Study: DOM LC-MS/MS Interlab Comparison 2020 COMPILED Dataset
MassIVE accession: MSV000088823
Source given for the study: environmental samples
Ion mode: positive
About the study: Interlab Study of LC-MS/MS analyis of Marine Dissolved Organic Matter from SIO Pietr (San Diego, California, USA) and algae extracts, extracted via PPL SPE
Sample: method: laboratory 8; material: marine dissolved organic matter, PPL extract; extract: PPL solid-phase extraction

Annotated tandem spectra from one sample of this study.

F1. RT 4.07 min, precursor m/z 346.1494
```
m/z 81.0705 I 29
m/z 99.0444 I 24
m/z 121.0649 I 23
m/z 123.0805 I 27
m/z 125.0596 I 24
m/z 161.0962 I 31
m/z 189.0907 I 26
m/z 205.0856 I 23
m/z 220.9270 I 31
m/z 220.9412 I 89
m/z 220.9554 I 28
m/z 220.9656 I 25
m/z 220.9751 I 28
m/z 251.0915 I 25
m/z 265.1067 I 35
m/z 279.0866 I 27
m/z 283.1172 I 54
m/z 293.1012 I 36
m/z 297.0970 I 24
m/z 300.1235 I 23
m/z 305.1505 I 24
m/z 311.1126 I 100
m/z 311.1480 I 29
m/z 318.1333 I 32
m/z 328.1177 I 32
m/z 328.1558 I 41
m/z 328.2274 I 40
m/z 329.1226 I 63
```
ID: Likely formula C15H20O8 ([M+NH4]+, ion C15H24NO8+). Estimated probability 0.99.

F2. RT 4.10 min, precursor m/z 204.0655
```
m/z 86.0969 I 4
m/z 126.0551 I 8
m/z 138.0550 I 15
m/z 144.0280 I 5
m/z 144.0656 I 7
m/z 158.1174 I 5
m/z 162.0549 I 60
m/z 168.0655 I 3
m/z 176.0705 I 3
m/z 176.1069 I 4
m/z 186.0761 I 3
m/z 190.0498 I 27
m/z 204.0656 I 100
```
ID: Likely formula C11H9NO3 ([M+H]+, ion C11H10NO3+). Estimated probability 0.89.

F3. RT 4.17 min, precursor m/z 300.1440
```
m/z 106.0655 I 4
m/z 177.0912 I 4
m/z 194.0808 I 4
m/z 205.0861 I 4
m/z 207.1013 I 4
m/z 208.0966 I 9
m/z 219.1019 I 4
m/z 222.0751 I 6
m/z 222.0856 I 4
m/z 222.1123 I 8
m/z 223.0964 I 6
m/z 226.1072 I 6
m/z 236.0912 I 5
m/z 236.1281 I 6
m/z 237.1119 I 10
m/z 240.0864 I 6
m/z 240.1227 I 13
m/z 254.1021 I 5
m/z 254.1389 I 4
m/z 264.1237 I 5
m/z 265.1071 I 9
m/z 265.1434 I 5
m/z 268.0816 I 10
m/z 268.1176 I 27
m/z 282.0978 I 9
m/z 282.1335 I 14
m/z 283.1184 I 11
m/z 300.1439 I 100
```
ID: The ion is C14H22NO6+. Estimated probability 0.99.

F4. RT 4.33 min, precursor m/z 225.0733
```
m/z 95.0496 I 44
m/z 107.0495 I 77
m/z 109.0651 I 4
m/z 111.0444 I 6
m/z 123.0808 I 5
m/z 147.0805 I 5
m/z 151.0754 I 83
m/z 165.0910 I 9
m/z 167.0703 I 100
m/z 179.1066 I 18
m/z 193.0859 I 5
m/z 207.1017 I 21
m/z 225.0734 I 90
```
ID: The ion is C9H14NaO5+. Another ion of the same compound would help confirm this. Estimated probability 0.98.

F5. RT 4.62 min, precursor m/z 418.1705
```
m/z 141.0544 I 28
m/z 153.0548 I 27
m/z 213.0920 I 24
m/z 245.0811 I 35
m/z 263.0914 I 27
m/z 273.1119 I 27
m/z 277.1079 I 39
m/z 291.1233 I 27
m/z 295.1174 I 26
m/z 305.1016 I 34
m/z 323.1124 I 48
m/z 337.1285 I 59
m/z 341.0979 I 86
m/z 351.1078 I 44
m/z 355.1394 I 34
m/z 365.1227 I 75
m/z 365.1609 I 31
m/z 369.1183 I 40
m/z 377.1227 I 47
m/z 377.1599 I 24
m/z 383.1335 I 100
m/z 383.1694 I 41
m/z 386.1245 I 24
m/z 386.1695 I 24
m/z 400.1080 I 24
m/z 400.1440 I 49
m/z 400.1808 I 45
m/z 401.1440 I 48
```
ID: The ion is C18H28NO10+. Estimated probability 0.95.

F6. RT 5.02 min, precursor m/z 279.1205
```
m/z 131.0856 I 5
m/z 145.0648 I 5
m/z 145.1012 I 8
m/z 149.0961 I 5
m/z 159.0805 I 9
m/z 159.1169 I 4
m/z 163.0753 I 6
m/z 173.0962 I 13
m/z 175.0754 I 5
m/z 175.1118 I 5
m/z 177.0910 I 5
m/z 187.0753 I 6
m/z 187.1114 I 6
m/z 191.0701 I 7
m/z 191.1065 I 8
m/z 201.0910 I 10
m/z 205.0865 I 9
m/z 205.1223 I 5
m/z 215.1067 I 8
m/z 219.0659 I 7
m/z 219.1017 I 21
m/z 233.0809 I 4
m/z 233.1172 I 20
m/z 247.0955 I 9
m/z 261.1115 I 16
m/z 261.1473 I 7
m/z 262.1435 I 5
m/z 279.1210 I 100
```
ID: The ion is C13H20NaO5+. Another ion of the same compound would help confirm this. Estimated probability 0.97.

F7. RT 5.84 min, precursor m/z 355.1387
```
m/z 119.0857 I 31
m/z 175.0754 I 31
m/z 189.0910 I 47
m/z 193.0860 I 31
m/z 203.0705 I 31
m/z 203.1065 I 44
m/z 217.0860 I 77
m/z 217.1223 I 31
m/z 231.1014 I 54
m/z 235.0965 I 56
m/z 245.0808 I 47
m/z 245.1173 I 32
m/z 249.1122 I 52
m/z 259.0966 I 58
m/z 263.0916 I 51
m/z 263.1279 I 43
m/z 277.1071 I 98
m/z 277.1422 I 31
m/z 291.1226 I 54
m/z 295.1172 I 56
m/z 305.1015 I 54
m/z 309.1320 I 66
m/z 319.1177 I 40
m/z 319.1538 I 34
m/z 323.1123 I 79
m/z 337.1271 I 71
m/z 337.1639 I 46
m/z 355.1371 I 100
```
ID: No annotation.

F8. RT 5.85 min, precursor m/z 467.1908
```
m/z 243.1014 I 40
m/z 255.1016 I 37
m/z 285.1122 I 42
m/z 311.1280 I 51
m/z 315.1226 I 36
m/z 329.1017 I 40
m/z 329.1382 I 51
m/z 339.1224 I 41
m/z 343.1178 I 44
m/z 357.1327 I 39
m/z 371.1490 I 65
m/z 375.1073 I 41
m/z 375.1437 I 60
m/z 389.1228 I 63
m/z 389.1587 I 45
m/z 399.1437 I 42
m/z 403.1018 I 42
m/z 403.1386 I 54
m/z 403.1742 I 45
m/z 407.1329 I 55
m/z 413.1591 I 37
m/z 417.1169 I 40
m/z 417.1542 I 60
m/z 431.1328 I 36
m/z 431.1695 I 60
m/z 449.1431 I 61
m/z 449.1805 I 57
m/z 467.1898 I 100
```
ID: The ion is C23H31O10+. Estimated probability 0.98.

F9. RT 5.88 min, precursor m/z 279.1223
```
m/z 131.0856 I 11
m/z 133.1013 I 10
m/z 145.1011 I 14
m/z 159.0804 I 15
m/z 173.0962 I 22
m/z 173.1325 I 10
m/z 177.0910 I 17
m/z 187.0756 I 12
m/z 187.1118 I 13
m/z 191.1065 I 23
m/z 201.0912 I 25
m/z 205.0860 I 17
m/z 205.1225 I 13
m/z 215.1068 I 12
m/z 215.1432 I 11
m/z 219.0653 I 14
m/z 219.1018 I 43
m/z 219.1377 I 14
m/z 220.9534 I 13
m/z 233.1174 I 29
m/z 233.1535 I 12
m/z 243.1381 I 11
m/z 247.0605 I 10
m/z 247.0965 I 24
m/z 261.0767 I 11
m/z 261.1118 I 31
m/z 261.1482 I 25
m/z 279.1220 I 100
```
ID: The ion is C15H19O5+. Estimated probability 1.00.

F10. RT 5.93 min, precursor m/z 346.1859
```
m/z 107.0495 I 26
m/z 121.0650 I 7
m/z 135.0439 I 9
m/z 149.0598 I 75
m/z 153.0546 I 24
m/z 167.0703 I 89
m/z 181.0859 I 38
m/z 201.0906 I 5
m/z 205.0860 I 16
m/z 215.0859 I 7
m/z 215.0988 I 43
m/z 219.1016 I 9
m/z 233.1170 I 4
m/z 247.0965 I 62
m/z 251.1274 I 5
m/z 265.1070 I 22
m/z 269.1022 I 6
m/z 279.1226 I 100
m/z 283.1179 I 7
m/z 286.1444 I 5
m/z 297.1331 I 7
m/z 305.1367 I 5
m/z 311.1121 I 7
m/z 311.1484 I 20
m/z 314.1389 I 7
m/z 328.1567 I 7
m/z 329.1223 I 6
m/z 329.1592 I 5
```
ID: Likely formula C16H24O7 ([M+NH4]+, ion C16H28NO7+). Estimated probability 0.97.

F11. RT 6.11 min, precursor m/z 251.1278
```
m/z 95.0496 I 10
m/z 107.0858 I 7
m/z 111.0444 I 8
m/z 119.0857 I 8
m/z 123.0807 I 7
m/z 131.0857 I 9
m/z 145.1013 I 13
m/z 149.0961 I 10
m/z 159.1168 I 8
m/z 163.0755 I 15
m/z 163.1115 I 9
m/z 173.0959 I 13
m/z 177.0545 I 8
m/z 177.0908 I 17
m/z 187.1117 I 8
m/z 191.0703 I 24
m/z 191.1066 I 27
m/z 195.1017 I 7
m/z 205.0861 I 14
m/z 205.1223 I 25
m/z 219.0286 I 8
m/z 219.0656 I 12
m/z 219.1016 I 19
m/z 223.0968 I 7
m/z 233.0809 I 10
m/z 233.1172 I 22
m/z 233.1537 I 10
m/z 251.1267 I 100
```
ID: Not annotated.

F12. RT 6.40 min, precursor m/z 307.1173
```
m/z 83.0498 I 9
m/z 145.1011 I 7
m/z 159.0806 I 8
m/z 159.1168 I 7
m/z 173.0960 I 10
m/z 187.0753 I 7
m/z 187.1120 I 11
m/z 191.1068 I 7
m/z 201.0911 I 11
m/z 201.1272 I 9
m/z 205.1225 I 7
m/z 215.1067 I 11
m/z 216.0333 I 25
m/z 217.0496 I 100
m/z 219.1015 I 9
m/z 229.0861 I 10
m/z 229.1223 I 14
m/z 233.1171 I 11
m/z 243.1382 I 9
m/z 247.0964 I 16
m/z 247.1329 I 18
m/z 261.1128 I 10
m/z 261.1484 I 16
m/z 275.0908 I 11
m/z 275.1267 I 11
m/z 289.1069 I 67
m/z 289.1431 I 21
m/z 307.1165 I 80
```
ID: The ion is C16H19O6+. Estimated probability 0.99.

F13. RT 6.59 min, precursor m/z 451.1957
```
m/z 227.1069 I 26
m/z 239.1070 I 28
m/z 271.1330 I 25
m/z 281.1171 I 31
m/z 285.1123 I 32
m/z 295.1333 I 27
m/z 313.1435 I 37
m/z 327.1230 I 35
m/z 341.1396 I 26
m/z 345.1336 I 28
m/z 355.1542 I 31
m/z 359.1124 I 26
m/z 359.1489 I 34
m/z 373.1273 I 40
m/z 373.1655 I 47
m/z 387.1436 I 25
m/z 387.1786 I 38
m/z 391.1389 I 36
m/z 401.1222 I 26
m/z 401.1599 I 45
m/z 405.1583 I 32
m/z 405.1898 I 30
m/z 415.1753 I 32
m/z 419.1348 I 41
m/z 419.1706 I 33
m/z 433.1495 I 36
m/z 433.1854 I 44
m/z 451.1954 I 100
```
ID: The ion is C23H31O9+. Estimated probability 0.98.

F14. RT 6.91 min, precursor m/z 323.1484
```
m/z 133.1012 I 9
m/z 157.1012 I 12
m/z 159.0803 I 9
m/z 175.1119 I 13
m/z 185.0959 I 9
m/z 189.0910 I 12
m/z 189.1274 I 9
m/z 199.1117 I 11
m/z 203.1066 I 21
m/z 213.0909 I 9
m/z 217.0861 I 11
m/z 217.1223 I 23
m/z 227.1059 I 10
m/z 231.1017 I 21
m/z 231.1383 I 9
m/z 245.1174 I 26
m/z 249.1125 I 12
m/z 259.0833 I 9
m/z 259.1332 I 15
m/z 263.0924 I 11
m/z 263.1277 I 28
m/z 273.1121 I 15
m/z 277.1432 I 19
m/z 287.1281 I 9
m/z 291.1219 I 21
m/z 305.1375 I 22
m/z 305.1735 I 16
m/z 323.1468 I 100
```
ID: No annotation.

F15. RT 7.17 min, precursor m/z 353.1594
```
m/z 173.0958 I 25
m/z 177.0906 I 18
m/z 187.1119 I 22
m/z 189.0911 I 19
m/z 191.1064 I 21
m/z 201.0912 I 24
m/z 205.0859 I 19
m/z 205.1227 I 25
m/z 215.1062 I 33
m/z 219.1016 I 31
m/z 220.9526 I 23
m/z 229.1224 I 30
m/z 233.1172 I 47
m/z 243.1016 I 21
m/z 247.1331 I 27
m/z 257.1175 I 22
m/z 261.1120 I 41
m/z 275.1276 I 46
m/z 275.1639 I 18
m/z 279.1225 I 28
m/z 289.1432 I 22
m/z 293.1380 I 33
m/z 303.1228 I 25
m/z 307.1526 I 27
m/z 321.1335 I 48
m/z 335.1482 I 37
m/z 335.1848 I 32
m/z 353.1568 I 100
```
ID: No annotation.

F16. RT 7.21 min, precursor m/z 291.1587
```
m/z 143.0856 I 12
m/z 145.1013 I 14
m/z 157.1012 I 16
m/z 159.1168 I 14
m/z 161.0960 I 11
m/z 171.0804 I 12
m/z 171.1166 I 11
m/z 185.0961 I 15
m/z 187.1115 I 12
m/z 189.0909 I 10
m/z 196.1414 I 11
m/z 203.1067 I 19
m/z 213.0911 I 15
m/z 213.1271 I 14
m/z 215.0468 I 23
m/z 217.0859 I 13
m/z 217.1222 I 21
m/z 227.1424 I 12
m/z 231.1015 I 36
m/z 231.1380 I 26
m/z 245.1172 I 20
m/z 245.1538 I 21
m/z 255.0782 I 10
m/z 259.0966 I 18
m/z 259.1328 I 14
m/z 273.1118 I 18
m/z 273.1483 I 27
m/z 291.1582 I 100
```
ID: The ion is C17H23O4+. Estimated probability 1.00.

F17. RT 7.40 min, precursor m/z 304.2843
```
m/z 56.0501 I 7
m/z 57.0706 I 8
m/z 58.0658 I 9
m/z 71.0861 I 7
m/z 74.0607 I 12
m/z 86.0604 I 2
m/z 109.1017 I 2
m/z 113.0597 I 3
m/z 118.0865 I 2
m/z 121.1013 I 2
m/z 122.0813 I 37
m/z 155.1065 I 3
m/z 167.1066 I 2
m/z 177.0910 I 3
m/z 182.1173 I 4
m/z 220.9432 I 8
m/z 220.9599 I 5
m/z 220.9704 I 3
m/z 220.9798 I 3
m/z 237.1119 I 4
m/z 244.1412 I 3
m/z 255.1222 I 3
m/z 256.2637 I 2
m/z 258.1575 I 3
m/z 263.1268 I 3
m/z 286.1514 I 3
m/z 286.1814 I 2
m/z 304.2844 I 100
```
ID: The ion is C17H38NO3+. Estimated probability 0.90.

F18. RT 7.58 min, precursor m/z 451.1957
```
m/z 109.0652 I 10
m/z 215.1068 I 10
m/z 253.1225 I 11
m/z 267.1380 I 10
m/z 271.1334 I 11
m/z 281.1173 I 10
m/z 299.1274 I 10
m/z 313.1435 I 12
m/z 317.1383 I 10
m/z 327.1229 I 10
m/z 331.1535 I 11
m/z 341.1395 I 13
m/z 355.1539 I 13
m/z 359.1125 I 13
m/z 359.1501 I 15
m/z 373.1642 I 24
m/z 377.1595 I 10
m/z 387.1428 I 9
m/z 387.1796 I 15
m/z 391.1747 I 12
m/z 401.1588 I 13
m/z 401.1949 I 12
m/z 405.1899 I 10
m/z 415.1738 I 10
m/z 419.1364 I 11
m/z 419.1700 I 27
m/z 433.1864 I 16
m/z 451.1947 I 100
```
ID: The ion is C23H31O9+. Estimated probability 0.99.

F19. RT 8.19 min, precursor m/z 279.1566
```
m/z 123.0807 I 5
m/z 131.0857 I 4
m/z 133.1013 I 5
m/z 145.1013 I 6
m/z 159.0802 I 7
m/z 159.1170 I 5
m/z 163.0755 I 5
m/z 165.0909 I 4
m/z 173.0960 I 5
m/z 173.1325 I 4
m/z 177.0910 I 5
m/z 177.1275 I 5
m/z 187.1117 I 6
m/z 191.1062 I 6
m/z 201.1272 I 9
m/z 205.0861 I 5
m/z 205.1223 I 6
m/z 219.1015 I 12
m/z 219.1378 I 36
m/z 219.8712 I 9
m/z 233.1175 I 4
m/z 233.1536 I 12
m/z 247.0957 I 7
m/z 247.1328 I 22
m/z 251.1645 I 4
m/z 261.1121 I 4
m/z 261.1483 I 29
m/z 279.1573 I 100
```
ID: The ion is C14H24NaO4+. Another ion of the same compound would help confirm this. Estimated probability 0.98.

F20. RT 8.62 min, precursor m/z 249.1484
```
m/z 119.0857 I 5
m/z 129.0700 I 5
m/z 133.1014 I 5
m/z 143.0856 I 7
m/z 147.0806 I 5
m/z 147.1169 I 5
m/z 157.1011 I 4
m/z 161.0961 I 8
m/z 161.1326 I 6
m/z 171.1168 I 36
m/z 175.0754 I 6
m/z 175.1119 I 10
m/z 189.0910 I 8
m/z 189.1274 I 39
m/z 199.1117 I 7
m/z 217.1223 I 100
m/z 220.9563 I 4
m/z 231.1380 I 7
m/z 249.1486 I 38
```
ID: Level 3: related to the [M+H]+ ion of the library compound, CC1C(=O)OC2C1CCC1(C)C(=O)C(=O)C(O)C(C)C21, with -O2 (-31.9898 Da). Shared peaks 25, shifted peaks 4. That gives C15H20O3 ([M+H]+). The formula is firmer than the structure.
